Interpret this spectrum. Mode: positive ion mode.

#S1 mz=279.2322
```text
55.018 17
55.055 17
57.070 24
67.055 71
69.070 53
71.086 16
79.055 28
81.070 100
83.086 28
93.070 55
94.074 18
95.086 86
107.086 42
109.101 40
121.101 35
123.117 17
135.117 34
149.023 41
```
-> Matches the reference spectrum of FA 18:2;O: C18H32O3, ion [M+H-H2O]+. Compound class: fatty acid. RT = 378 s.
Peak formulas, by exact mass: 123.117: C9H15+ (loss of C9H16O2); 109.101: C8H13+ (loss of C10H18O2); 107.086: C8H11+ (loss of C10H20O2); 95.086: C7H11+ (loss of C11H20O2); 93.070: C7H9+ (loss of C11H22O2); 83.086: C6H11+ (loss of C12H20O2); 81.070: C6H9+ (loss of C12H22O2); 79.055: C6H7+; 71.086: C5H11+; 69.070: C5H9+; 67.055: C5H7+; 57.070: C4H9+; 55.055: C4H7+

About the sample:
Source: Euphorbiaceae
Mass spectrometer: Q-Exactive Plus
Preparation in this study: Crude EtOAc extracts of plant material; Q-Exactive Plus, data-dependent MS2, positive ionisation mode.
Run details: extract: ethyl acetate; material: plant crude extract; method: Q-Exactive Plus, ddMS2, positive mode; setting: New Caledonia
Project: New Caledonian Euphorbiaceae part1
